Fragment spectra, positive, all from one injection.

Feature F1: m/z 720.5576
83.0876,2
100.1130,30 (C6H14N+)
101.1151,10
102.1284,3
184.0735,10 (C5H15NO4P+)
579.5345,100 (C37H71O4+)
605.5522,2
Ion formula C39H79NO8P+; adduct and structure open. Likely class: Glycerophospholipids. RT = 458 s

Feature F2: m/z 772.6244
184.0729,16 (C5H15NO4P+)
613.6147,4 (C39H81O4+)
630.6177,1 (C42H80NO2+)
631.6219,13
754.6203,3
772.6236,100 (C44H87NO7P+ precursor)
Lipid: PC O-36:2 (C44H86NO7P, [M+H]+). Only the total of carbons and double bonds is known. RT = 462 s

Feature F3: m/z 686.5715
133.1007,2
215.1773,2
295.2431,2 (C22H31+)
297.2568,3 (C22H33+)
313.2528,4 (C22H33O+)
315.2673,4 (C22H35O+)
337.2748,20 (C21H37O3+)
339.2903,14 (C21H39O3+)
387.2869,9
389.3046,15 (C25H41O3+)
651.5344,18 (C43H71O4+ (H2O + NH3 lost))
669.4501,2
669.5449,48 (C43H73O5+ (NH3 lost))
686.5726,100 (C43H76NO5+ precursor)
[M+NH4]+ of DG 40:6, C43H72O5 (rule-based lipid annotation). Sum composition; the individual chains are not resolved. RT = 455 s

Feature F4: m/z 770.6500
184.0727,24 (C9H12O4+•)
236.2363,14 (C16H30N+)
250.2536,7 (C17H32N+)
560.5789,4
565.5542,7 (C37H73O3+)
572.5741,14 (C39H74NO+)
574.5878,4
590.5907,48 (C39H76NO2+)
608.6074,4
629.5279,3
629.5612,6
711.5336,45
752.6377,100 (C45H86NO7+ (H2O lost))
768.1182,3
C45H88NO8+; most likely C45H87NO8 as [M+H]+. No structure assigned. Likely class: Sphingolipids. RT = 458 s

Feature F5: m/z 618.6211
252.2692,2 (C17H34N+)
264.2693,18 (C18H34N+)
266.2848,1 (C18H36N+)
278.2848,13 (C19H36N+)
282.2797,2 (C18H36NO+)
296.2967,2 (C19H38NO+)
354.3755,1
588.6138,2
600.6078,7 (C41H78NO+ (H2O lost))
618.6198,100 (C41H80NO2+ precursor)
Fragments are those of a ceramide. Mass fits Cer 41:1;O2, C41H81NO3, as [M+H-H2O]+. RT = 514 s

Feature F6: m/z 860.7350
88.1125,1
100.1123,1
313.2725,1
547.4700,1
549.4861,24 (C35H65O4+)
551.5022,41 (C35H67O4+)
573.4893,1
575.5004,2
577.5184,5 (C37H69O4+)
587.4678,3 (C37H63O5+)
825.6941,1
843.7064,11 (C53H95O7+ (NH3 lost))
860.7332,100 (C53H98NO7+ precursor)
C53H98NO7+; most likely C53H94O7 as [M+NH4]+. No structure assigned. RT = 581 s

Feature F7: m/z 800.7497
184.0730,4
236.2377,2
264.2692,16 (C18H34N+)
502.4996,17 (C34H64NO+)
520.5083,2
782.7386,100 (C52H96NO3+ (H2O lost))
800.7489,42 (C52H98NO4+ precursor)
C52H98NO4+; most likely C52H97NO4 as [M+H]+. No structure assigned. RT = 564 s.
Structure candidates for C52H97NO4 [M+H]+, most likely first: CCCCCC=CCC=CCCCCCCCC(=O)OCC(NC(=O)CCCCCCCCCCCCCCC)C(O)C=CCCCCCCCCCCCCC (in silico), p=0.18; not listed, p=0.82

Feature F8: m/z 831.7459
263.2373,1
313.2692,1
501.4662,1
549.4899,16 (C35H65O4+)
551.5043,29 (C35H67O4+)
575.5038,38 (C37H67O4+)
577.5162,11 (C37H69O4+)
603.5322,3 (C39H71O4+)
813.7360,6 (C53H97O5+ (H2O lost))
831.7427,100 (C53H99O6+ precursor)
C53H99O6+; most likely C53H98O6 as [M+H]+. No structure assigned. Likely class: Glycerolipids. RT = 618 s

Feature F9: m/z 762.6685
100.1126,4
184.0730,8 (C9H12O4+•)
369.3519,1 (C27H45+)
463.3771,2 (C29H51O4+)
465.3943,8 (C29H53O4+)
489.3931,11 (C31H53O4+)
491.4085,1 (C31H55O4+)
547.4704,2 (C35H63O4+)
549.4897,1 (C35H65O4+)
575.5035,30 (C37H67O4+)
603.5363,2 (C39H71O4+)
680.6185,2 (C42H82NO5+ (C5H6O lost))
745.6350,1 (C47H85O6+ (NH3 lost))
762.6649,100 (C47H88NO6+ precursor)
Tentative composition C47H88NO6+. RT = 561 s

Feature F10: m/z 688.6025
161.1321,2
367.3346,21 (C27H43+)
369.3515,100 (C27H45+)
688.6008,33 (C47H78NO2+ precursor)
cholesteryl ester; CE 20:5; C47H74O2; [M+NH4]+. The chain is known only by its carbons and double bonds. RT = 621 s

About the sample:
Organism or sample type: Homo sapiens
Clinical group: scleroderma with PAH
Treatment: peak exercise
Method: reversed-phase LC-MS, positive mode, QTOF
Material: plasma
Project: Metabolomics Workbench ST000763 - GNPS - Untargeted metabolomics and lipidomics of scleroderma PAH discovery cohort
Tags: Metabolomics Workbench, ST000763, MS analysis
